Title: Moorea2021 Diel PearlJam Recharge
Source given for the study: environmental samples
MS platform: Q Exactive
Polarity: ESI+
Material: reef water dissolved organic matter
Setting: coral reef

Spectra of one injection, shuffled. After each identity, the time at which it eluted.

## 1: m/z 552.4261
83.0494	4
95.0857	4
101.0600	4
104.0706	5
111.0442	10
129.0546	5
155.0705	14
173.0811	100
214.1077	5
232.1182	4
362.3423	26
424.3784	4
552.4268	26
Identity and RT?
Tentative composition C32H58NO6+. Retention 700 s.
Fragment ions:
- 104.0706 C4H10NO2+
- 111.0442 C6H7O2+
- 129.0546 C6H9O3+
- 155.0705 C8H11O3+
- 173.0811 C8H13O4+
- 214.1077 C10H16NO4+
- 362.3423 C24H44NO+ (C8H14O5 lost)
- 552.4268 C32H58NO6+ precursor

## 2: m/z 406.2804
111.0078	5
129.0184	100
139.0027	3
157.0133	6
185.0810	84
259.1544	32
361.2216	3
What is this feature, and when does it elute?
C20H40NO7+; most likely C20H36O7 as [M+NH4]+. No structure assigned. Likely class: Carboxylic acids and derivatives. Retention 637 s.
Fragment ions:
- 111.0078 C5H3O3+
- 129.0184 C5H5O4+
- 157.0133 C6H5O5+
- 185.0810 C9H13O4+
- 259.1544 C13H23O5+ (C7H17NO2 lost)
Candidates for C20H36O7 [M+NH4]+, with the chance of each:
- CCCCCCOC(=O)C(O)(CC(=O)OCCCC)CC(=O)OCCCC: 0.28
- CCCCCCOC(=O)CC(O)(CC(=O)OCCCC)C(=O)OCCCC (in silico): 0.15
- tributyl 2-ethoxypropane-1,2,3-tricarboxylate, CCCCOC(=O)CC(CC(=O)OCCCC)(OCC)C(=O)OCCCC: 0.04
- other: 0.53

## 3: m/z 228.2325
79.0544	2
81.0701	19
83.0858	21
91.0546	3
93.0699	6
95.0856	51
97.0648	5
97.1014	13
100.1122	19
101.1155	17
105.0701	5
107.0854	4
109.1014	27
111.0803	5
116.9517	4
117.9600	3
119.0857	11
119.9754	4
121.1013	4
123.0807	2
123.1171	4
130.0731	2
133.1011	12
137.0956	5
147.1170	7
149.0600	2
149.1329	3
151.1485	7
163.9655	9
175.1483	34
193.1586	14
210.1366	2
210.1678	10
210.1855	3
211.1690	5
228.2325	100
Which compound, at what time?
C14H30NO+; most likely C14H29NO as [M+H]+. No structure assigned. Retention 650 s.
Fragment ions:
- 79.0544 C6H7+ (C8H23NO lost)
- 81.0701 C6H9+ (C8H21NO lost)
- 83.0858 C6H11+ (C8H19NO lost)
- 93.0699 C7H9+ (C7H21NO lost)
- 95.0856 C7H11+ (C7H19NO lost)
- 97.0648 C6H9O+ (C8H21N lost)
- 97.1014 C7H13+ (C7H17NO lost)
- 100.1122 C6H14N+ (C8H16O lost)
- 107.0854 C8H11+ (C6H19NO lost)
- 109.1014 C8H13+ (C6H17NO lost)
- 111.0803 C7H11O+ (C7H19N lost)
- 121.1013 C9H13+ (C5H17NO lost)
- 123.1171 C9H15+ (C5H15NO lost)
- 151.1485 C11H19+ (C3H11NO lost)
- 228.2325 C14H30NO+ precursor
Candidates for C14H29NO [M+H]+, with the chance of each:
- 2-aminotetradec-3-en-1-ol, CCCCCCCCCCC=CC(N)CO: 0.26
- other: 0.74

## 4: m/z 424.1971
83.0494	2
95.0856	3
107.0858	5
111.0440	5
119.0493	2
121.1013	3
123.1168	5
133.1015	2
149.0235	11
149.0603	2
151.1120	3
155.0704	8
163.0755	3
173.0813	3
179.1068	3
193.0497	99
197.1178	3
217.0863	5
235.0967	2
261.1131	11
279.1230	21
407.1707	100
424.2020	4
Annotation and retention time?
C21H30NO8+; most likely C21H26O8 as [M+NH4]+. No structure assigned. Likely class: Carboxylic acids and derivatives. Retention 609 s.
Fragment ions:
- 107.0858 C8H11+
- 111.0440 C6H7O2+
- 123.1168 C9H15+
- 149.0235 C8H5O3+
- 155.0704 C8H11O3+
- 193.0497 C10H9O4+
- 217.0863 C13H13O3+
- 261.1131 C15H17O4+ (C6H13NO4 lost)
- 279.1230 C15H19O5+ (C6H11NO3 lost)
- 407.1707 C21H27O8+ (NH3 lost)
- 424.2020 C21H30NO8+ precursor

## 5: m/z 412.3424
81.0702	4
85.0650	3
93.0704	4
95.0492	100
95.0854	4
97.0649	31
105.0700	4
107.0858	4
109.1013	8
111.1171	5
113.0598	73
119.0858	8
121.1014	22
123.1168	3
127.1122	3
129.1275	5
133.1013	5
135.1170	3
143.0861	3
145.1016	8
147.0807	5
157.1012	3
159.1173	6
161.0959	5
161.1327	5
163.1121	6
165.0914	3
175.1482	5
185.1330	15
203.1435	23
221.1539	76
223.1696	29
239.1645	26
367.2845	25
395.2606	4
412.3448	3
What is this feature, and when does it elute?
The ion is C24H46NO4+. Retention 655 s.
Fragment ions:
- 81.0702 C6H9+
- 95.0492 C6H7O+
- 97.0649 C6H9O+
- 105.0700 C8H9+
- 109.1013 C8H13+
- 111.1171 C8H15+
- 113.0598 C6H9O2+
- 119.0858 C9H11+
- 121.1014 C9H13+
- 129.1275 C8H17O+
- 133.1013 C10H13+
- 145.1016 C11H13+
- 147.0807 C10H11O+
- 159.1173 C12H15+
- 161.0959 C11H13O+
- 161.1327 C12H17+
- 163.1121 C11H15O+
- 175.1482 C13H19+
- 185.1330 C14H17+
- 203.1435 C14H19O+
- 221.1539 C14H21O2+ (C10H25NO2 lost)
- 223.1696 C14H23O2+ (C10H23NO2 lost)
- 239.1645 C14H23O3+ (C10H23NO lost)
- 367.2845 C22H39O4+ (C2H7N lost)
- 412.3448 C24H46NO4+ precursor

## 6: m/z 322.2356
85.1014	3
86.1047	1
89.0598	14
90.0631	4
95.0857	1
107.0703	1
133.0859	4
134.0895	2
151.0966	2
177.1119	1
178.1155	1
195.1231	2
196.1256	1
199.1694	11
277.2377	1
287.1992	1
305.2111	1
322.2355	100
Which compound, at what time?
The ion is C17H33NNaO3+. Another ion of the same compound would help confirm this. Retention 606 s.
Fragment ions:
- 85.1014 C6H13+
- 95.0857 C7H11+
- 107.0703 C4H11O3+
- 199.1694 C12H23O2+ (C5H10NNaO lost)
- 322.2355 C17H33NNaO3+ precursor

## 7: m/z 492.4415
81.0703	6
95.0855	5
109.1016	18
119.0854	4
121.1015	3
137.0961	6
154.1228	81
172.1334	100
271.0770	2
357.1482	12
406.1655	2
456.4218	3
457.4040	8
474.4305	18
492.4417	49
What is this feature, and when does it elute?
Level 3: related to FA 22:1 amide of gamma-aminobutyric acid, with +C5H8 (+68.0626 Da). Ion C31H58NO3+, neutral C31H57NO3. The scaffold is a hypothesis. Retention 763 s.
Fragment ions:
- 81.0703 C6H9+
- 95.0855 C7H11+
- 109.1016 C8H13+
- 121.1015 C9H13+
- 154.1228 C9H16NO+
- 172.1334 C9H18NO2+
- 492.4417 C31H58NO3+ precursor

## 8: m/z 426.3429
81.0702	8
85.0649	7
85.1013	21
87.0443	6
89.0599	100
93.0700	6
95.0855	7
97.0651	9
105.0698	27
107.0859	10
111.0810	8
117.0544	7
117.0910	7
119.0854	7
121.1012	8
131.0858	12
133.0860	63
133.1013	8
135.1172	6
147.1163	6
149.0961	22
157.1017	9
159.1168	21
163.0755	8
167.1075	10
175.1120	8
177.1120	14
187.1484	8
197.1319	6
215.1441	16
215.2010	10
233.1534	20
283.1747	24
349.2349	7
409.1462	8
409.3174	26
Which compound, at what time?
C21H48NO7+; most likely C21H44O7 as [M+NH4]+. No structure assigned. Likely class: Organooxygen compounds. Retention 607 s.
Fragment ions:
- 81.0702 C6H9+
- 85.0649 C5H9O+
- 85.1013 C6H13+
- 87.0443 C4H7O2+
- 89.0599 C4H9O2+
- 93.0700 C7H9+
- 95.0855 C7H11+
- 97.0651 C6H9O+
- 105.0698 C8H9+
- 107.0859 C8H11+
- 111.0810 C7H11O+
- 117.0544 C5H9O3+
- 117.0910 C6H13O2+
- 119.0854 C9H11+
- 121.1012 C9H13+
- 131.0858 C10H11+
- 133.0860 C6H13O3+
- 133.1013 C10H13+
- 135.1172 C10H15+
- 147.1163 C11H15+
- 149.0961 C10H13O+
- 157.1017 C12H13+
- 159.1168 C12H15+
- 163.0755 C10H11O2+
- 167.1075 C10H15O2+
- 175.1120 C12H15O+
- 177.1120 C8H17O4+
- 187.1484 C14H19+
- 197.1319 C15H17+
- 215.1441 C15H19O+
- 215.2010 C13H27O2+
- 233.1534 C15H21O2+ (C6H27NO5 lost)
- 283.1747 C12H27O7+ (C9H21N lost)
- 409.3174 C21H45O7+ (NH3 lost)
Candidates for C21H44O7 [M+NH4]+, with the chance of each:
- CCCCCCCCCOCCOCCOCCOCCOCCOCCO: 0.49
- other: 0.51

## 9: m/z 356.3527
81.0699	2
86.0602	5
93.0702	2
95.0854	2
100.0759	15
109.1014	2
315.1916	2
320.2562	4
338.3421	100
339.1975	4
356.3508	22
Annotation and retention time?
C22H46NO2+; most likely C22H45NO2 as [M+H]+. No structure assigned. Retention 621 s.
Fragment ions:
- 86.0602 C4H8NO+
- 100.0759 C5H10NO+
- 338.3421 C22H44NO+ (H2O lost)
- 356.3508 C22H46NO2+ precursor

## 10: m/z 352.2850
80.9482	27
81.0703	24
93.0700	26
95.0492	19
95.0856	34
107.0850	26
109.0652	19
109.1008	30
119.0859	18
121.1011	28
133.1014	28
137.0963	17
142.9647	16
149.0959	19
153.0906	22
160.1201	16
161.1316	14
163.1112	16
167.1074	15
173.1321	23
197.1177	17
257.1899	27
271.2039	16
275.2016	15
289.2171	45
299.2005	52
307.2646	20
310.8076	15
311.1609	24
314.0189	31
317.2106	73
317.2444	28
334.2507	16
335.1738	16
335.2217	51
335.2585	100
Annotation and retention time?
The ion is C21H38NO3+. Retention 603 s.
Fragment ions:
- 81.0703 C6H9+
- 93.0700 C7H9+
- 95.0492 C6H7O+
- 95.0856 C7H11+
- 107.0850 C8H11+
- 109.0652 C7H9O+
- 109.1008 C8H13+
- 119.0859 C9H11+
- 121.1011 C9H13+
- 133.1014 C10H13+
- 137.0963 C9H13O+
- 149.0959 C10H13O+
- 153.0906 C9H13O2+ (C12H25NO lost)
- 163.1112 C11H15O+ (C10H23NO2 lost)
- 167.1074 C10H15O2+ (C11H23NO lost)
- 173.1321 C13H17+ (C8H21NO3 lost)
- 197.1177 C11H17O3+ (C10H21N lost)
- 257.1899 C18H25O+ (C3H13NO2 lost)
- 275.2016 C18H27O2+ (C3H11NO lost)
- 289.2171 C19H29O2+ (C2H9NO lost)
- 307.2646 C20H35O2+ (CH3NO lost)
- 334.2507 C21H34O3+•
- 335.2585 C21H35O3+ (NH3 lost)

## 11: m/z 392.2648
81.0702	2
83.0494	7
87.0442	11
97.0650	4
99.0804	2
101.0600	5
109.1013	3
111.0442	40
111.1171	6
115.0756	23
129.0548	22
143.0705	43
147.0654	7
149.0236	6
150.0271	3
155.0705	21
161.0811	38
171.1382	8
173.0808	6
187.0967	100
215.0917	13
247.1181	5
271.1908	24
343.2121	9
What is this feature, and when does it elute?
Tentative composition C19H38NO7+. Retention 630 s.
Fragment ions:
- 83.0494 C5H7O+
- 87.0442 C4H7O2+
- 97.0650 C6H9O+
- 101.0600 C5H9O2+
- 111.0442 C6H7O2+
- 111.1171 C8H15+
- 115.0756 C6H11O2+
- 129.0548 C6H9O3+
- 143.0705 C7H11O3+
- 147.0654 C6H11O4+
- 149.0236 C8H5O3+
- 155.0705 C8H11O3+
- 161.0811 C7H13O4+
- 171.1382 C10H19O2+
- 173.0808 C8H13O4+
- 187.0967 C9H15O4+
- 215.0917 C10H15O5+ (C9H23NO2 lost)
- 247.1181 C11H19O6+ (C8H19NO lost)
- 271.1908 C15H27O4+ (C4H11NO3 lost)
- 343.2121 C18H31O6+ (CH7NO lost)

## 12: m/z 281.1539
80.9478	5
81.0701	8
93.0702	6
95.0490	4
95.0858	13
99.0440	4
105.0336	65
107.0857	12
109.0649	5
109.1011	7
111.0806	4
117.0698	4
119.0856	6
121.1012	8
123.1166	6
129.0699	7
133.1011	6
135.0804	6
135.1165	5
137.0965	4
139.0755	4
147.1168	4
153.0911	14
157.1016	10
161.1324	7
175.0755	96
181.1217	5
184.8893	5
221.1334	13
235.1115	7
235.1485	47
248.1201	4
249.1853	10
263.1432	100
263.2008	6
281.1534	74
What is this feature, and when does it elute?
The ion is C19H21O2+. Retention 624 s.
Fragment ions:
- 81.0701 C6H9+
- 93.0702 C7H9+ (C12H12O2 lost)
- 95.0490 C6H7O+ (C13H14O lost)
- 95.0858 C7H11+ (C12H10O2 lost)
- 99.0440 C5H7O2+ (C14H14 lost)
- 105.0336 C7H5O+ (C12H16O lost)
- 107.0857 C8H11+ (C11H10O2 lost)
- 109.0649 C7H9O+ (C12H12O lost)
- 109.1011 C8H13+ (C11H8O2 lost)
- 111.0806 C7H11O+ (C12H10O lost)
- 119.0856 C9H11+ (C10H10O2 lost)
- 121.1012 C9H13+ (C10H8O2 lost)
- 123.1166 C9H15+ (C10H6O2 lost)
- 129.0699 C10H9+ (C9H12O2 lost)
- 133.1011 C10H13+ (C9H8O2 lost)
- 135.0804 C9H11O+ (C10H10O lost)
- 135.1165 C10H15+ (C9H6O2 lost)
- 137.0965 C9H13O+ (C10H8O lost)
- 139.0755 C8H11O2+ (C11H10 lost)
- 147.1168 C11H15+ (C8H6O2 lost)
- 153.0911 C9H13O2+ (C10H8 lost)
- 157.1016 C12H13+ (C7H8O2 lost)
- 161.1324 C12H17+ (C7H4O2 lost)
- 175.0755 C11H11O2+ (C8H10 lost)
- 181.1217 C11H17O2+ (C8H4 lost)
- 221.1334 C17H17+ (C2H4O2 lost)
- 235.1115 C17H15O+ (C2H6O lost)
- 235.1485 C18H19+ (CH2O2 lost)
- 263.1432 C19H19O+ (H2O lost)
- 281.1534 C19H21O2+ precursor

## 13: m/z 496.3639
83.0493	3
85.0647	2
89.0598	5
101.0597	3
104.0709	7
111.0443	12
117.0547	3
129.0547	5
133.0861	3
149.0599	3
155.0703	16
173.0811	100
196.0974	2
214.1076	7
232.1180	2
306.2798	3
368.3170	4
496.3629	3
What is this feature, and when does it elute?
Tentative composition C28H50NO6+. Retention 671 s.
Fragment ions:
- 104.0709 C4H10NO2+
- 111.0443 C6H7O2+
- 129.0547 C6H9O3+
- 155.0703 C8H11O3+
- 173.0811 C8H13O4+
- 214.1076 C10H16NO4+
- 368.3170 C22H42NO3+ (C6H8O3 lost)
- 496.3629 C28H50NO6+ precursor

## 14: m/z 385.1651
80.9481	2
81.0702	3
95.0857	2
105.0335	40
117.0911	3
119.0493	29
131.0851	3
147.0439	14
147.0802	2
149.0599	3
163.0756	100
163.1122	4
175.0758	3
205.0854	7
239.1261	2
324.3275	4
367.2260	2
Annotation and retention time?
The ion is C22H25O6+. Retention 610 s.
Fragment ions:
- 105.0335 C7H5O+
- 119.0493 C8H7O+
- 147.0439 C9H7O2+
- 163.0756 C10H11O2+
- 163.1122 C11H15O+
- 205.0854 C12H13O3+ (C10H12O3 lost)

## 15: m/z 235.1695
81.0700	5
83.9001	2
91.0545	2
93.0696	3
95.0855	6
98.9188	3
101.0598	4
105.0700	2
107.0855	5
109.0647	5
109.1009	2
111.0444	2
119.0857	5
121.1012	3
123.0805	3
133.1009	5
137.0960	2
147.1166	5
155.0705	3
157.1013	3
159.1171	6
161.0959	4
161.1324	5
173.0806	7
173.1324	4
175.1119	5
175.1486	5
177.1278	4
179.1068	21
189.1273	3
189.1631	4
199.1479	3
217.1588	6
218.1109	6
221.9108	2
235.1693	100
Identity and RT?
The ion is C15H23O2+. Retention 624 s.
Fragment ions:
- 81.0700 C6H9+ (C9H14O2 lost)
- 91.0545 C7H7+ (C8H16O2 lost)
- 93.0696 C7H9+ (C8H14O2 lost)
- 95.0855 C7H11+ (C8H12O2 lost)
- 101.0598 C5H9O2+ (C10H14 lost)
- 105.0700 C8H9+ (C7H14O2 lost)
- 107.0855 C8H11+ (C7H12O2 lost)
- 109.0647 C7H9O+ (C8H14O lost)
- 109.1009 C8H13+ (C7H10O2 lost)
- 111.0444 C6H7O2+ (C9H16 lost)
- 119.0857 C9H11+ (C6H12O2 lost)
- 121.1012 C9H13+ (C6H10O2 lost)
- 123.0805 C8H11O+ (C7H12O lost)
- 133.1009 C10H13+ (C5H10O2 lost)
- 137.0960 C9H13O+ (C6H10O lost)
- 147.1166 C11H15+ (C4H8O2 lost)
- 157.1013 C12H13+ (C3H10O2 lost)
- 159.1171 C12H15+ (C3H8O2 lost)
- 161.0959 C11H13O+ (C4H10O lost)
- 161.1324 C12H17+ (C3H6O2 lost)
- 173.1324 C13H17+ (C2H6O2 lost)
- 175.1119 C12H15O+ (C3H8O lost)
- 175.1486 C13H19+ (C2H4O2 lost)
- 177.1278 C12H17O+ (C3H6O lost)
- 179.1068 C11H15O2+ (C4H8 lost)
- 189.1273 C13H17O+ (C2H6O lost)
- 189.1631 C14H21+ (CH2O2 lost)
- 199.1479 C15H19+ (2 H2O lost)
- 217.1588 C15H21O+ (H2O lost)
- 235.1693 C15H23O2+ precursor

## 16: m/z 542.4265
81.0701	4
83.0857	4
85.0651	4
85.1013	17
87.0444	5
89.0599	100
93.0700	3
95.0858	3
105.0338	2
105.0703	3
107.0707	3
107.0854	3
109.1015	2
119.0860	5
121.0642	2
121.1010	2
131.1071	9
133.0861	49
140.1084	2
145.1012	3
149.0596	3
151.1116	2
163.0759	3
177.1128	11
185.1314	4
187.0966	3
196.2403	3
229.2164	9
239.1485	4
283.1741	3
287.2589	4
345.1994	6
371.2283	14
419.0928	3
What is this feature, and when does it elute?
C27H60NO9+; most likely C27H56O9 as [M+NH4]+. No structure assigned. Retention 636 s.
Fragment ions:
- 81.0701 C6H9+
- 83.0857 C6H11+
- 85.1013 C6H13+
- 87.0444 C4H7O2+
- 89.0599 C4H9O2+
- 119.0860 C9H11+
- 131.1071 C7H15O2+
- 133.0861 C6H13O3+
- 177.1128 C8H17O4+
- 229.2164 C14H29O2+
- 239.1485 C10H23O6+
- 371.2283 C16H35O9+ (C11H25N lost)
Candidates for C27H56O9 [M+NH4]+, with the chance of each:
- CCCCCCCCCCCOCCOCCOCCOCCOCCOCCOCCOCCO: 0.52
- other: 0.48

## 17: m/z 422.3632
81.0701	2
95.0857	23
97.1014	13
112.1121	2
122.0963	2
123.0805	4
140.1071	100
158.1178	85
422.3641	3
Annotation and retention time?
C26H48NO3+; most likely C26H47NO3 as [M+H]+. No structure assigned. Retention 683 s.
Fragment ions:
- 95.0857 C7H11+
- 97.1014 C7H13+
- 123.0805 C8H11O+
- 140.1071 C8H14NO+
- 158.1178 C8H16NO2+
- 422.3641 C26H48NO3+ precursor

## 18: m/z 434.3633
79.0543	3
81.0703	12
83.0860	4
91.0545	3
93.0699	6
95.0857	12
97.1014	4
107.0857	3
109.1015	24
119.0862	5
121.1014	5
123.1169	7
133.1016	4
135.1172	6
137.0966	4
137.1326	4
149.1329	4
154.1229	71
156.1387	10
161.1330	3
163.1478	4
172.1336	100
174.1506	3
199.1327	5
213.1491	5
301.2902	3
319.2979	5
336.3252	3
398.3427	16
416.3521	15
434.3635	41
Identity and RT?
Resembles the [M+H]+ spectrum of FA 18:2 amide of gamma-aminobutyric acid (m/z 366.3003); the precursor differs by +C5H8. Ion C27H48NO3+, neutral C27H47NO3. Treat the relationship as a lead only. Retention 672 s.
Fragment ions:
- 79.0543 C6H7+
- 81.0703 C6H9+
- 83.0860 C6H11+
- 91.0545 C7H7+
- 93.0699 C7H9+
- 95.0857 C7H11+
- 97.1014 C7H13+
- 107.0857 C8H11+
- 109.1015 C8H13+
- 119.0862 C9H11+
- 121.1014 C9H13+
- 123.1169 C9H15+
- 133.1016 C10H13+
- 135.1172 C10H15+
- 137.1326 C10H17+
- 149.1329 C11H17+
- 154.1229 C9H16NO+
- 161.1330 C12H17+
- 163.1478 C12H19+
- 172.1336 C9H18NO2+
- 434.3635 C27H48NO3+ precursor
